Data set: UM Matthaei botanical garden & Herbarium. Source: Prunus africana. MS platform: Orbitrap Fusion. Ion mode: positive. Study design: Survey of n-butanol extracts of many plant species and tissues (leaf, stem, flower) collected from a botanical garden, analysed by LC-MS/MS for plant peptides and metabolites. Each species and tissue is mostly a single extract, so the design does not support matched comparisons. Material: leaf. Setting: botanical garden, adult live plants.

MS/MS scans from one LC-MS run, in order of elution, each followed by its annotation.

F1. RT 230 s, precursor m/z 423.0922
261.0395 (5, C13H9O6+ (piece *c1c(O)cc2oc3cc(O)c(O)cc3c(=O)c2c1O)), 273.0392 (100, C14H9O6+), 285.0398 (9, C15H9O6+), 299.0182 (2), 299.0551 (9, C16H11O6+), 303.0499 (81, C15H11O7+), 313.0705 (6, C17H13O6+), 323.0547 (2), 327.0497 (63, C17H11O7+), 339.0497 (21, C18H11O7+), 341.0661 (4, C18H13O7+), 351.0497 (18, C19H11O7+), 357.0603 (19, C18H13O8+), 369.0603 (32, C19H13O8+), 387.0709 (26, C19H15O9+), 405.0815 (10, C19H17O10+)
Identity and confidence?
[M+H]+ of Mangiferin (C19H18O11); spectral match. O=c1c2cc(O)c(O)cc2oc2cc(O)c(C3OC(CO)C(O)C(O)C3O)c(O)c12

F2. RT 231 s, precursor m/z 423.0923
85.0288 (3, C4H5O2+), 261.0388 (5), 273.0392 (100, C14H9O6+), 285.0392 (8, C15H9O6+), 299.0184 (3), 299.0549 (9, C16H11O6+), 303.0499 (85, C15H11O7+), 313.0700 (7), 323.0541 (2), 327.0495 (64), 339.0498 (21, C18H11O7+), 341.0646 (4), 351.0499 (17, C19H11O7+), 357.0601 (19), 369.0601 (30), 387.0710 (28, C19H15O9+), 405.0807 (9)
Best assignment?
Putatively Mangiferin (C19H18O11, [M+H]+): O=c1c2cc(O)c(O)cc2oc2cc(O)c(C3OC(CO)C(O)C(O)C3O)c(O)c12

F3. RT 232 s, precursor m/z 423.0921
85.0292 (2, C4H5O2+), 91.0548 (3), 261.0398 (6, C13H9O6+ (piece *c1c(O)cc2oc3cc(O)c(O)cc3c(=O)c2c1O)), 273.0392 (100, C14H9O6+), 285.0387 (9), 299.0219 (3), 299.0561 (8, C16H11O6+), 303.0498 (85, C15H11O7+), 313.0712 (6, C17H13O6+), 327.0496 (71), 339.0496 (22, C18H11O7+), 341.0671 (4, C18H13O7+), 351.0499 (18, C19H11O7+), 357.0604 (30, C18H13O8+), 369.0601 (39), 387.0706 (38), 405.0808 (19)
What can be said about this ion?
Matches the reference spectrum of Mangiferin. Formula C19H18O11, ion [M+H]+, structure O=c1c2cc(O)c(O)cc2oc2cc(O)c(C3OC(CO)C(O)C(O)C3O)c(O)c12. Stereochemistry is not determined.

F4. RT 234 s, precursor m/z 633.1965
123.0442 (12, C7H7O2+), 135.0440 (17, C8H7O2+), 139.0390 (65, C7H7O3+), 163.0389 (100, C9H7O3+), 179.0340 (4), 181.0859 (68, C10H13O3+), 205.0860 (10, C12H13O3+), 271.0596 (4), 273.0757 (11, C15H13O5+), 283.0605 (12, C16H11O5+), 301.0707 (41, C16H13O6+), 313.1068 (3), 315.1223 (8), 325.1065 (7), 329.1013 (4), 341.1009 (4), 343.1178 (19, C19H19O6+), 463.1391 (4)
Annotation?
Ion C34H33O12+, likely [M+H]+ of C34H32O12; structure open.

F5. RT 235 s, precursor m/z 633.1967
123.0443 (16, C7H7O2+), 135.0441 (19, C8H7O2+), 139.0390 (64, C7H7O3+), 163.0389 (100, C9H7O3+), 179.0340 (5, C9H7O4+), 179.0704 (4), 181.0858 (71, C10H13O3+), 193.0858 (6, C11H13O3+), 205.0859 (14, C12H13O3+), 221.0806 (3), 271.0595 (4), 273.0757 (12, C15H13O5+), 283.0600 (10, C16H11O5+), 301.0706 (42, C16H13O6+), 313.1068 (4), 315.1216 (8), 325.1061 (7), 343.1176 (22, C19H19O6+)
Which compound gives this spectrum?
Ion C34H33O12+, likely [M+H]+ of C34H32O12; structure open.

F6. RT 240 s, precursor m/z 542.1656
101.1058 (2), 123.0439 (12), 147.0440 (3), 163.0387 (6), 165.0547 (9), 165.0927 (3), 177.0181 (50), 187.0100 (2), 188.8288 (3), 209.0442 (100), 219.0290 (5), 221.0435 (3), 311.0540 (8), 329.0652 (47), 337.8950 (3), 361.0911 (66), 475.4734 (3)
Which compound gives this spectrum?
No confident match or formula.

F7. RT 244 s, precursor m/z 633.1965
123.0443 (16, C7H7O2+), 135.0440 (14, C8H7O2+), 139.0390 (79, C7H7O3+), 163.0389 (100, C9H7O3+), 181.0859 (82, C10H13O3+), 193.0859 (9, C11H13O3+), 221.0805 (10, C12H13O4+), 273.0759 (10, C15H13O5+), 283.0600 (17, C16H11O5+), 301.0707 (47, C16H13O6+), 301.1071 (22, C17H17O5+), 313.1074 (10, C18H17O5+), 325.1065 (9), 329.1014 (34), 341.1016 (17), 343.1178 (23, C19H19O6+), 463.1376 (21), 481.1495 (9, C26H25O9+)
Which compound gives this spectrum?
Ion C34H33O12+, likely [M+H]+ of C34H32O12; structure open.

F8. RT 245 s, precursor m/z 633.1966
123.0441 (20, C7H7O2+), 135.0441 (18, C8H7O2+), 139.0390 (89, C7H7O3+), 163.0389 (100, C9H7O3+), 179.0337 (12, C9H7O4+), 181.0859 (90, C10H13O3+), 205.0855 (13, C12H13O3+), 273.0757 (16, C15H13O5+), 283.0605 (20, C16H11O5+), 301.0705 (51, C16H13O6+), 301.1070 (21, C17H17O5+), 313.1067 (10), 325.1079 (14, C19H17O5+), 329.1023 (30, C18H17O6+), 341.1031 (20, C19H17O6+), 343.1173 (28), 463.1386 (26, C26H23O8+), 481.1457 (10, C33H21O4+)
Identity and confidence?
Ion C34H33O12+, likely [M+H]+ of C34H32O12; structure open.
